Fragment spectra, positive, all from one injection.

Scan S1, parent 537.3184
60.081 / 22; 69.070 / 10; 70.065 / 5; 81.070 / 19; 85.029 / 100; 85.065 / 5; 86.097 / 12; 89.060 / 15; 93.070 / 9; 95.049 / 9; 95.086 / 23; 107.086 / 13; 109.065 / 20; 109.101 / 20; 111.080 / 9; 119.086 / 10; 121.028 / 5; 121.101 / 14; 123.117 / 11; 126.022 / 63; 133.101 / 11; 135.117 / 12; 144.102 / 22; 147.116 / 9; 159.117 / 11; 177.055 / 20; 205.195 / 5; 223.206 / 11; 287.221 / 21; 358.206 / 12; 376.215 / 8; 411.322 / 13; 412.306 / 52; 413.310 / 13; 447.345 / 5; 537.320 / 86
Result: C25H49N2O8S+; most likely C25H48N2O8S as [M+H]+. No structure assigned. Likely class: Fatty Acyls. (p = 0.94). Retention time: 3.7 min.
Ranked candidates for C25H48N2O8S [M+H]+: C[N+](C)(C)CC(CC(=O)[O-])OC(=O)CCCCCCCCCCCCCCC(=O)NCCS(=O)(=O)O (in silico), p=0.21; not listed, p=0.79
Peak formulas, by exact mass: 537.320 C25H49N2O8S+ precursor; 412.306 C23H42NO5+ loss of C2H7NO3S; 411.322 C23H43N2O4+ loss of C2H6O4S; 376.215 C18H34NO5S+ loss of C7H15NO3; 358.206 C18H32NO4S+ loss of C7H17NO4; 287.221 C16H31O4+; 223.206 C15H27O+; 205.195 C15H25+; 177.055 C10H9O3+; 159.117 C12H15+; 147.116 C11H15+; 144.102 C7H14NO2+; 135.117 C10H15+; 133.101 C10H13+; 126.022 C2H8NO3S+; 123.117 C9H15+; 121.101 C9H13+; 121.028 C7H5O2+; 119.086 C9H11+; 111.080 C7H11O+; 109.101 C8H13+; 109.065 C7H9O+; 107.086 C8H11+; 95.086 C7H11+; 95.049 C6H7O+; 93.070 C7H9+; 89.060 C4H9O2+; 86.097 C5H12N+; 85.065 C5H9O+; 85.029 C4H5O2+; 81.070 C6H9+; 70.065 C4H8N+; 69.070 C5H9+; 60.081 C3H10N+

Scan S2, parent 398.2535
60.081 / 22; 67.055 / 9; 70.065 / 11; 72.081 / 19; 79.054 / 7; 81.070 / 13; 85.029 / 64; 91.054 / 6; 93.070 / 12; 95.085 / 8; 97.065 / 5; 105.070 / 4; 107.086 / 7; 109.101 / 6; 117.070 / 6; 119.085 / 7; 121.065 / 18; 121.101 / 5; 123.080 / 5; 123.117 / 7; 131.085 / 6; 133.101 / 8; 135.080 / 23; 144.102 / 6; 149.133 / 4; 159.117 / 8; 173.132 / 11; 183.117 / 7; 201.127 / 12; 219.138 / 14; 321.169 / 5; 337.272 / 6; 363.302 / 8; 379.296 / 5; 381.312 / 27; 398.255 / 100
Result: acylcarnitine; CAR 14:3;O2; C21H35NO6; [M+H]+. Only the carbons, unsaturation and extra oxygens of the chain are known. Retention time: 3.4 min.
Peak formulas, by exact mass: 398.255 C21H36NO6+ precursor; 321.169 C18H25O5+ loss of C3H11NO; 219.138 C14H19O2+ loss of C7H17NO4; 201.127 C14H17O+ loss of C7H19NO5; 183.117 C14H15+; 173.132 C13H17+; 159.117 C12H15+; 149.133 C11H17+; 144.102 C7H14NO2+; 135.080 C9H11O+; 133.101 C10H13+; 131.085 C10H11+; 123.117 C9H15+; 123.080 C8H11O+; 121.101 C9H13+; 121.065 C8H9O+; 119.085 C9H11+; 117.070 C9H9+; 109.101 C8H13+; 107.086 C8H11+; 105.070 C8H9+; 97.065 C6H9O+; 95.085 C7H11+; 93.070 C7H9+; 91.054 C7H7+; 85.029 C4H5O2+; 81.070 C6H9+; 79.054 C6H7+; 72.081 C4H10N+; 70.065 C4H8N+; 67.055 C5H7+; 60.081 C3H10N+

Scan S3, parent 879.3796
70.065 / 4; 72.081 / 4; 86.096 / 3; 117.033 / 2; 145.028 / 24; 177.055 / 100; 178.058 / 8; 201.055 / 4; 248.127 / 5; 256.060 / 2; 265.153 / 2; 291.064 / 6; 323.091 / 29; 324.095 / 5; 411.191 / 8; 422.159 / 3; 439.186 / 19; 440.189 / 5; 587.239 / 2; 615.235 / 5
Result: Unknown. Retention time: 3.5 min.

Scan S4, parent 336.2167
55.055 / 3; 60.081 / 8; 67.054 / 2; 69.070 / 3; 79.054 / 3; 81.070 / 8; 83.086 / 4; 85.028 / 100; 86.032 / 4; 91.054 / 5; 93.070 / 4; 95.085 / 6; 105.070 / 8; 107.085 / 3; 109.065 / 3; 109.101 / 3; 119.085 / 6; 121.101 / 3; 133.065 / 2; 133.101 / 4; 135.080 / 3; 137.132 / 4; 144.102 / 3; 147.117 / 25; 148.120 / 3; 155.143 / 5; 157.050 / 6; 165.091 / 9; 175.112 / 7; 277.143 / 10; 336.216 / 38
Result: Ion formula C19H30NO4+; adduct and structure open. Likely class: Fatty Acyls. (p = 1.00). Retention time: 3.4 min.
Peak formulas, by exact mass: 336.216 C19H30NO4+ precursor; 277.143 C16H21O4+ loss of C3H9N; 175.112 C12H15O+ loss of C7H15NO3; 165.091 C10H13O2+ loss of C9H17NO2; 157.050 C7H9O4+ loss of C12H21N; 155.143 C10H19O+ loss of C9H11NO3; 147.117 C11H15+ loss of C8H15NO4; 137.132 C10H17+ loss of C9H13NO4; 133.101 C10H13+; 119.085 C9H11+; 105.070 C8H9+; 95.085 C7H11+; 93.070 C7H9+; 91.054 C7H7+; 85.028 C4H5O2+; 81.070 C6H9+; 60.081 C3H10N+

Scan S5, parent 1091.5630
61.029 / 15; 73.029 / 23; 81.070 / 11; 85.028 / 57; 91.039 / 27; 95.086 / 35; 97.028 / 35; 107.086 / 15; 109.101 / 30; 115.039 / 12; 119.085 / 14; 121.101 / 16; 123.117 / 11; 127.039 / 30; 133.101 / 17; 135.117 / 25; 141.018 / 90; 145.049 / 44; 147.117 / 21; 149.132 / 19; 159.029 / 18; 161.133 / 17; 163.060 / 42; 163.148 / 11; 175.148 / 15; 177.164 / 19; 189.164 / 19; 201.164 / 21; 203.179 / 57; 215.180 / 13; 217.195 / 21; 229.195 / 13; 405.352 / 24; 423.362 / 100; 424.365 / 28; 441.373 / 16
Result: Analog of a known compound (CC1(C)CC2C3=CCC4C5(C)CCC(OC6OC(C(=O)O)C(O)C(O)C6OC6OC(CO)C(O)C(O)C6O)C(C)(CO)C5CCC4(C)C3(C)CCC2(C)C(OC2OCC(O)C(OC3OC(CO)C(O)C(O)C3O)C2O)C1O); mass difference -15.9949, -O. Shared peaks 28, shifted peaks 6. That gives C53H86O23 ([M+H]+). The scaffold is a hypothesis. Retention time: 3.5 min.
Peak formulas, by exact mass: 441.373 C30H49O2+; 423.362 C30H47O+; 405.352 C30H45+; 215.180 C16H23+; 203.179 C15H23+; 201.164 C15H21+; 189.164 C14H21+; 177.164 C13H21+; 175.148 C13H19+; 163.148 C12H19+; 163.060 C6H11O5+; 161.133 C12H17+; 159.029 C6H7O5+; 149.132 C11H17+; 147.117 C11H15+; 145.049 C6H9O4+; 141.018 C6H5O4+; 135.117 C10H15+; 133.101 C10H13+; 127.039 C6H7O3+; 121.101 C9H13+; 115.039 C5H7O3+; 109.101 C8H13+; 97.028 C5H5O2+; 95.086 C7H11+; 91.039 C3H7O3+; 85.028 C4H5O2+

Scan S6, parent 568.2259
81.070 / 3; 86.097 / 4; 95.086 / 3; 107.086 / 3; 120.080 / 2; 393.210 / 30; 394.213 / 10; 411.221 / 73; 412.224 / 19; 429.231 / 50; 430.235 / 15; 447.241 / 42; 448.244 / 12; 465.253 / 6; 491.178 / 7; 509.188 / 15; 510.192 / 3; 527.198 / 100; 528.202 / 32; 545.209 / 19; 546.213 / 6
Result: No annotation. Retention time: 3.7 min.

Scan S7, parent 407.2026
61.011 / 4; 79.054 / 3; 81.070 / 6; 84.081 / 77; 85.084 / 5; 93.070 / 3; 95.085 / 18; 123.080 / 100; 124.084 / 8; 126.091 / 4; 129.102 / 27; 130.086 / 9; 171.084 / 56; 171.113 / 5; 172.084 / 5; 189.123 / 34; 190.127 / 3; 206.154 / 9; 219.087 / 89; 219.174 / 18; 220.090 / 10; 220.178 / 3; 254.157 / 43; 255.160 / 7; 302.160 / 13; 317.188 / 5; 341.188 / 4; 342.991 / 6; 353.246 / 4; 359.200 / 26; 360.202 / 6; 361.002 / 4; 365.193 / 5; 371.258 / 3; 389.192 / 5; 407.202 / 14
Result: C18H35N2O4S2+; most likely C18H34N2O4S2 as [M+H]+. No structure assigned. Likely class: Carboxylic acids and derivatives. (p = 0.92). Retention time: 3.6 min.
Ranked candidates for C18H34N2O4S2 [M+H]+: CSCCC(CCCCC(=O)NCCCCC(NC(C)=O)C(=O)O)SC (in silico), p=0.12; not listed, p=0.88
Peak formulas, by exact mass: 407.202 C18H35N2O4S2+ precursor; 389.192 C18H33N2O3S2+ loss of H2O; 365.193 C16H33N2O3S2+ loss of C2H2O; 359.200 C17H31N2O4S+ loss of CH4S; 341.188 C17H29N2O3S+ loss of CH6OS; 317.188 C15H29N2O3S+ loss of C3H6OS; 302.160 C15H28NOS2+ loss of C3H7NO3; 254.157 C14H24NOS+ loss of C4H11NO3S; 219.174 C15H23O+ loss of C3H12N2O3S2; 219.087 C10H19OS2+ loss of C8H16N2O3; 206.154 C13H20NO+; 189.123 C8H17N2O3+; 171.113 C8H15N2O2+; 171.084 C9H15OS+; 130.086 C6H12NO2+; 129.102 C6H13N2O+; 126.091 C7H12NO+; 123.080 C8H11O+; 95.085 C7H11+; 84.081 C5H10N+; 81.070 C6H9+

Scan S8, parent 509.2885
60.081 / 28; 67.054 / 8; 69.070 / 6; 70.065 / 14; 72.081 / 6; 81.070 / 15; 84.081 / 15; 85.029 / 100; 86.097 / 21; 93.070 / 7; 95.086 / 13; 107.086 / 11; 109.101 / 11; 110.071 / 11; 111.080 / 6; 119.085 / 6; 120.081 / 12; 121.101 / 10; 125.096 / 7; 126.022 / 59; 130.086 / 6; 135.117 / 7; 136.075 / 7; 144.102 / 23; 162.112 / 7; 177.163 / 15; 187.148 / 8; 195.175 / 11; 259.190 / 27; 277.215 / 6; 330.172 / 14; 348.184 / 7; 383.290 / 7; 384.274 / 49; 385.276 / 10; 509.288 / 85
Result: C23H45N2O8S+; most likely C23H44N2O8S as [M+H]+. No structure assigned. Likely class: Fatty Acyls. (p = 0.95). Retention time: 3.2 min.
Ranked candidates for C23H44N2O8S [M+H]+: C[N+](C)(C)CC(CC(=O)[O-])OC(=O)CCCCCCCCCCCCC(=O)NCCS(=O)(=O)O (in silico), p=0.22; not listed, p=0.78
Peak formulas, by exact mass: 509.288 C23H45N2O8S+ precursor; 384.274 C21H38NO5+ loss of C2H7NO3S; 383.290 C21H39N2O4+ loss of C2H6O4S; 348.184 C16H30NO5S+ loss of C7H15NO3; 330.172 C16H28NO4S+ loss of C7H17NO4; 277.215 C18H29O2+; 259.190 C14H27O4+; 195.175 C13H23O+; 187.148 C14H19+; 177.163 C13H21+; 162.112 C7H16NO3+; 144.102 C7H14NO2+; 136.075 C8H10NO+; 135.117 C10H15+; 130.086 C6H12NO2+; 126.022 C2H8NO3S+; 125.096 C8H13O+; 121.101 C9H13+; 120.081 C8H10N+; 119.085 C9H11+; 111.080 C7H11O+; 109.101 C8H13+; 107.086 C8H11+; 95.086 C7H11+; 93.070 C7H9+; 86.097 C5H12N+; 85.029 C4H5O2+; 84.081 C5H10N+; 81.070 C6H9+; 72.081 C4H10N+; 70.065 C4H8N+; 69.070 C5H9+; 67.054 C5H7+; 60.081 C3H10N+

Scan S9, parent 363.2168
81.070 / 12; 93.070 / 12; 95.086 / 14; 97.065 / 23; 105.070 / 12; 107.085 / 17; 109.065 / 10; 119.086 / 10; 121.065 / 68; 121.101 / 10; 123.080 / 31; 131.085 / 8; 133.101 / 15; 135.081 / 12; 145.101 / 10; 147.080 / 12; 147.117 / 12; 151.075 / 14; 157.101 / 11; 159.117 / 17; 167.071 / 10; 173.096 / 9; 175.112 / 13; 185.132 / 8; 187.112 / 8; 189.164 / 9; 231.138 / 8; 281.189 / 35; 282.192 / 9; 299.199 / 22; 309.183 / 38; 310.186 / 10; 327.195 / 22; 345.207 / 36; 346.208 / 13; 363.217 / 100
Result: C21H31O5+; most likely C21H30O5 as [M+H]+. No structure assigned. Likely class: Steroids and steroid derivatives. (p = 0.98). Retention time: 3.5 min.
Ranked candidates for C21H30O5 [M+H]+: Hydrocortisone, CC12CCC(=O)C=C1CCC1C2C(O)CC2(C)C1CCC2(O)C(=O)CO, p=0.13; 6-Hydroxycorticosterone, CC12CCC(=O)C=C1C(O)CC1C2C(O)CC2(C)C(C(=O)CO)CCC12, p=0.07; CC12CCC(=O)C=C1CCC1C2C(O)CC2(C=O)C(C(O)CO)CCC12, p=0.06; CC12CCC(=O)C=C1CCC1C2C(O)CC2(C)C(C(=O)C(O)O)CCC12, p=0.05; not listed, p=0.69
Peak formulas, by exact mass: 363.217 C21H31O5+ precursor; 345.207 C21H29O4+ loss of H2O; 327.195 C21H27O3+ loss of 2 H2O; 309.183 C21H25O2+ loss of 3 H2O; 299.199 C20H27O2+ loss of CH2O2 + H2O; 281.189 C20H25O+ loss of CH6O4; 231.138 C15H19O2+ loss of C6H12O3; 189.164 C14H21+ loss of C7H10O5; 187.112 C13H15O+ loss of C8H16O4; 185.132 C14H17+ loss of C7H14O5; 175.112 C12H15O+ loss of C9H16O4; 173.096 C12H13O+ loss of C9H18O4; 167.071 C9H11O3+ loss of C12H20O2; 159.117 C12H15+; 157.101 C12H13+; 151.075 C9H11O2+; 147.117 C11H15+; 147.080 C10H11O+; 145.101 C11H13+; 135.081 C9H11O+; 133.101 C10H13+; 131.085 C10H11+; 123.080 C8H11O+; 121.101 C9H13+; 121.065 C8H9O+; 119.086 C9H11+; 109.065 C7H9O+; 107.085 C8H11+; 105.070 C8H9+; 97.065 C6H9O+; 95.086 C7H11+; 93.070 C7H9+; 81.070 C6H9+

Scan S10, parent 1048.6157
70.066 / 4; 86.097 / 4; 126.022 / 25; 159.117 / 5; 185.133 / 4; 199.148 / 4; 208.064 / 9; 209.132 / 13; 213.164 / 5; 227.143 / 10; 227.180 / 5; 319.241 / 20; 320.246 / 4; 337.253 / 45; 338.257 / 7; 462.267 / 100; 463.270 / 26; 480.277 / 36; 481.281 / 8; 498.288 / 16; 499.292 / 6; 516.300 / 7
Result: Ion formula C52H94N3O14S2+; adduct and structure open. Another ion of the same compound would help confirm this. (p = 0.97). Retention time: 3.6 min.
Peak formulas, by exact mass: 227.180 C17H23+; 227.143 C16H19O+; 213.164 C16H21+; 208.064 C7H14NO4S+; 199.148 C15H19+; 159.117 C12H15+; 126.022 C2H8NO3S+

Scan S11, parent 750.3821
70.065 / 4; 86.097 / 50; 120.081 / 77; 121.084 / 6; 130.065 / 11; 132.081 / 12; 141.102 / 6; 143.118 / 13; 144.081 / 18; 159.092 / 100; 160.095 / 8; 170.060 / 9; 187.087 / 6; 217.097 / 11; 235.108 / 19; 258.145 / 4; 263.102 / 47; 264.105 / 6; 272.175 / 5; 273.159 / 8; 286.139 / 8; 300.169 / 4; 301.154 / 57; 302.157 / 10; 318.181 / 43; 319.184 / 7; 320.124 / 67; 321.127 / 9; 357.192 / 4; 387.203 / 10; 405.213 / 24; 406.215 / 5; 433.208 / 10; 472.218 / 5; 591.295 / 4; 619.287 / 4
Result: C38H52N7O9+; most likely C38H51N7O9 as [M+H]+. No structure assigned. Likely class: Polypeptides. (p = 0.96). Retention time: 3.4 min.
Peak formulas, by exact mass: 472.218 C23H30N5O6+; 433.208 C21H29N4O6+; 318.181 C17H24N3O3+; 301.154 C17H21N2O3+; 286.139 C12H20N3O5+; 273.159 C16H21N2O2+; 272.175 C16H22N3O+; 263.102 C13H15N2O4+; 235.108 C12H15N2O3+; 217.097 C12H13N2O2+; 187.087 C11H11N2O+; 170.060 C11H8NO+; 159.092 C10H11N2+; 144.081 C10H10N+; 143.118 C7H15N2O+; 141.102 C7H13N2O+; 132.081 C9H10N+; 130.065 C9H8N+; 120.081 C8H10N+; 86.097 C5H12N+

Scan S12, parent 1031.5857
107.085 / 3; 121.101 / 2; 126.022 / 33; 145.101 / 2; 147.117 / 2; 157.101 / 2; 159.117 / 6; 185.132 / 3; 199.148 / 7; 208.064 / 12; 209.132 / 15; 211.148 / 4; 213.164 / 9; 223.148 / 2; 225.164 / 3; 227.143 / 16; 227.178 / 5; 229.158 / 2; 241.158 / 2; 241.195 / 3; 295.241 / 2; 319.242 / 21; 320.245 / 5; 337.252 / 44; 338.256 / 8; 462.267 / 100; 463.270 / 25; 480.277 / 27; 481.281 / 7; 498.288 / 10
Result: Ion formula C52H91N2O14S2+; adduct and structure open. Likely class: Steroids and steroid derivatives. (p = 1.00). Retention time: 3.5 min.
Ranked candidates for C26H45NO7S [2M+H]+: taurohyocholic acid, CC(CCC(=O)NCCS(=O)(=O)O)C1CCC2C3C(O)C(O)C4CC(O)CCC4(C)C3CCC12C, p=0.30; not listed, p=0.70
Peak formulas, by exact mass: 462.267 C26H40NO4S+; 227.178 C17H23+; 227.143 C16H19O+; 213.164 C16H21+; 208.064 C7H14NO4S+; 199.148 C15H19+; 159.117 C12H15+; 126.022 C2H8NO3S+

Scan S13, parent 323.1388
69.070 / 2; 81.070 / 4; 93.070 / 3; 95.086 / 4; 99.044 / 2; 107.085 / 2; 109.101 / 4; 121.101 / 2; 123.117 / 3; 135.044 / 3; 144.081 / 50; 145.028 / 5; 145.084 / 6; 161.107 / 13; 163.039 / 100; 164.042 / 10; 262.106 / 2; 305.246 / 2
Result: C19H19N2O3+; most likely C19H18N2O3 as [M+H]+. No structure assigned. Likely class: Indoles and derivatives. (p = 0.99). Retention time: 3.5 min.
Ranked candidates for C19H18N2O3 [M+H]+: O=C(C=Cc1ccc(O)c(O)c1)NCCc1c[nH]c2ccccc12, p=0.24; O=C(C=Cc1ccc(O)c(O)c1)NCCc1cc2ccccc2[nH]1, p=0.08; not listed, p=0.68
Peak formulas, by exact mass: 163.039 C9H7O3+ loss of C10H12N2; 161.107 C10H13N2+ loss of C9H6O3; 145.028 C9H5O2+ loss of C10H14N2O; 144.081 C10H10N+ loss of C9H9NO3; 95.086 C7H11+

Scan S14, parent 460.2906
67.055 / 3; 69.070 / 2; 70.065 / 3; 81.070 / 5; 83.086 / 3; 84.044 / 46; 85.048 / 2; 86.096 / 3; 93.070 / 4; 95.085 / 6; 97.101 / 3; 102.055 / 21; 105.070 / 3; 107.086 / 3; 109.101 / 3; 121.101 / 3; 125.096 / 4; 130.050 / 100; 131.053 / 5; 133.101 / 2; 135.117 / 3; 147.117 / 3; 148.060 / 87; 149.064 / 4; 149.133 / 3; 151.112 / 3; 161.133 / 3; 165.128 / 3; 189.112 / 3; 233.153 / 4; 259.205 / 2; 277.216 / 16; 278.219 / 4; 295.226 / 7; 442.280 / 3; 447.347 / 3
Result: C23H42NO8+; most likely C23H41NO8 as [M+H]+. No structure assigned. Likely class: Carboxylic acids and derivatives. (p = 0.94). Retention time: 3.3 min.
Peak formulas, by exact mass: 295.226 C18H31O3+ loss of C5H11NO5; 277.216 C18H29O2+ loss of C5H13NO6; 233.153 C15H21O2+; 148.060 C5H10NO4+; 130.050 C5H8NO3+; 102.055 C4H8NO2+; 95.085 C7H11+; 84.044 C4H6NO+; 81.070 C6H9+

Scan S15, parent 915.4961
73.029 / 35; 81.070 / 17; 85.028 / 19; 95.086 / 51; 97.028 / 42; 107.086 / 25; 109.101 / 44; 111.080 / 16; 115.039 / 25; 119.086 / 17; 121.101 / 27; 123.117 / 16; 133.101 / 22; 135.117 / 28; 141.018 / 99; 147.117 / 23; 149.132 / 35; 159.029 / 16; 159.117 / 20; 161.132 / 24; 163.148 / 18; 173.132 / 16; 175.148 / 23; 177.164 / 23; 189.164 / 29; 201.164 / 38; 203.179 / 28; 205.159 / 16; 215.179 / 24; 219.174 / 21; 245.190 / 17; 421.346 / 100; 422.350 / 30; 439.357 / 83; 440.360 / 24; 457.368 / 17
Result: Ion formula C46H75O18+; adduct and structure open. (p = 0.99). Retention time: 3.3 min.
Peak formulas, by exact mass: 457.368 C30H49O3+; 439.357 C30H47O2+; 421.346 C30H45O+; 245.190 C17H25O+; 219.174 C15H23O+; 215.179 C16H23+; 205.159 C14H21O+; 203.179 C15H23+; 201.164 C15H21+; 189.164 C14H21+; 177.164 C13H21+; 175.148 C13H19+; 173.132 C13H17+; 163.148 C12H19+; 161.132 C12H17+; 159.117 C12H15+; 159.029 C6H7O5+; 149.132 C11H17+; 147.117 C11H15+; 141.018 C6H5O4+; 135.117 C10H15+; 133.101 C10H13+; 123.117 C9H15+; 121.101 C9H13+; 119.086 C9H11+; 115.039 C5H7O3+; 111.080 C7H11O+; 109.101 C8H13+; 107.086 C8H11+; 97.028 C5H5O2+; 95.086 C7H11+; 85.028 C4H5O2+; 81.070 C6H9+; 73.029 C3H5O2+

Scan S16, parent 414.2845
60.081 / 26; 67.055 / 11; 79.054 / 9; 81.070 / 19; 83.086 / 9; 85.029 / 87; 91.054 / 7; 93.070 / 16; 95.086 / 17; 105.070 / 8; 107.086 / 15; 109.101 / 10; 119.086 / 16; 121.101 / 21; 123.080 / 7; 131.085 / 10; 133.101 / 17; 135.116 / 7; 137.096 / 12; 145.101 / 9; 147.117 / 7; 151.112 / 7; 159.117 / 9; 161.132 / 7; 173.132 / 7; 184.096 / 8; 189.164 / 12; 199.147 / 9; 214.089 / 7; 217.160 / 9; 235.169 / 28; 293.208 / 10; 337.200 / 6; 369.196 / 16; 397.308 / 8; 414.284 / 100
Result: [M+H]+ of CAR 15:2;O2, C22H39NO6 (rule-based lipid annotation). Only the carbons, unsaturation and extra oxygens of the chain are known. Retention time: 3.8 min.
Peak formulas, by exact mass: 414.284 C22H40NO6+ precursor; 337.200 C19H29O5+ loss of C3H11NO; 235.169 C15H23O2+ loss of C7H17NO4; 199.147 C15H19+; 189.164 C14H21+; 184.096 C9H14NO3+; 173.132 C13H17+; 161.132 C12H17+; 159.117 C12H15+; 151.112 C10H15O+; 147.117 C11H15+; 145.101 C11H13+; 137.096 C9H13O+; 135.116 C10H15+; 133.101 C10H13+; 131.085 C10H11+; 123.080 C8H11O+; 121.101 C9H13+; 119.086 C9H11+; 109.101 C8H13+; 107.086 C8H11+; 105.070 C8H9+; 95.086 C7H11+; 93.070 C7H9+; 91.054 C7H7+; 85.029 C4H5O2+; 83.086 C6H11+; 81.070 C6H9+; 79.054 C6H7+; 67.055 C5H7+; 60.081 C3H10N+

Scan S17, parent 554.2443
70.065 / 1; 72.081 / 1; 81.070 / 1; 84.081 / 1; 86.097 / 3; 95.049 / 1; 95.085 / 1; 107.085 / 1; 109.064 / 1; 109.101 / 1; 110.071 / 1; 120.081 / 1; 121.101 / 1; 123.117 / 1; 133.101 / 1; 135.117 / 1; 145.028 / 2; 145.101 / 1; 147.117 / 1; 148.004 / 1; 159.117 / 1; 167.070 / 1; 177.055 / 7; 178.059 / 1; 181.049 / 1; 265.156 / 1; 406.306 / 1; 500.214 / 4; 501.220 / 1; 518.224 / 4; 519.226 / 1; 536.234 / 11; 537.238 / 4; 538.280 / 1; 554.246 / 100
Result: Ion C27H34FN7O3P+; neutral C27H33FN7O3P, RDBE 15; structure open. Retention time: 3.6 min.
Peak formulas, by exact mass: 554.246 C27H34FN7O3P+ precursor; 159.117 C12H15+; 145.101 C11H13+; 123.117 C9H15+; 121.101 C9H13+; 110.071 C5H8N3+; 109.101 C8H13+; 107.085 C8H11+; 95.085 C7H11+; 86.097 C5H12N+; 84.081 C5H10N+; 81.070 C6H9+; 72.081 C4H10N+; 70.065 C4H8N+

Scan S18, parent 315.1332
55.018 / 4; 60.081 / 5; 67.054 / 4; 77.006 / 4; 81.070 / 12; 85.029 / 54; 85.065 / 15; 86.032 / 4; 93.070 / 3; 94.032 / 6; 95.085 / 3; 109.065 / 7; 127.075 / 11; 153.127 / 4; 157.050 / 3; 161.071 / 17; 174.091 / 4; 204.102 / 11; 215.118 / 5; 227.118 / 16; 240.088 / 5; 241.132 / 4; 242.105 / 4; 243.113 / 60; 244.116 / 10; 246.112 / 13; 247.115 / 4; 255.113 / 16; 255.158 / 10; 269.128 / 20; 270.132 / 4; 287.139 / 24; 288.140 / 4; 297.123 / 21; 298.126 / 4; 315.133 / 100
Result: Ion formula C17H19N2O4+; adduct and structure open. (p = 0.98). Retention time: 3.7 min.
Peak formulas, by exact mass: 315.133 C17H19N2O4+ precursor; 297.123 C17H17N2O3+ loss of H2O; 287.139 C16H19N2O3+ loss of CO; 269.128 C16H17N2O2+ loss of CH2O2; 255.113 C15H15N2O2+ loss of C2H4O2; 246.112 C14H16NO3+ loss of C3H3NO; 243.113 C14H15N2O2+ loss of C3H4O2; 241.132 C15H17N2O+ loss of C2H2O3; 227.118 C14H15N2O+ loss of C3H4O3; 215.118 C13H15N2O+ loss of C4H4O3; 204.102 C12H14NO2+ loss of C5H5NO2; 174.091 C11H12NO+ loss of C6H7NO3; 161.071 C9H9N2O+ loss of C8H10O3; 157.050 C7H9O4+ loss of C10H10N2; 127.075 C7H11O2+ loss of C10H8N2O2; 109.065 C7H9O+; 95.085 C7H11+; 93.070 C7H9+; 85.065 C5H9O+; 85.029 C4H5O2+; 81.070 C6H9+; 67.054 C5H7+; 60.081 C3H10N+; 55.018 C3H3O+

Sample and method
Sample origin: Mus musculus
Instrument: Q Exactive
Preparation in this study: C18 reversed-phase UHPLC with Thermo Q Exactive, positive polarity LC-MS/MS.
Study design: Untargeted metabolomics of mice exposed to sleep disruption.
This injection: treatment: sleep disruption (group not specified); strain: C57BL/6N; method: C18 reversed-phase UHPLC, positive mode, Q Exactive
Data set: ONR MouseStudy
Repository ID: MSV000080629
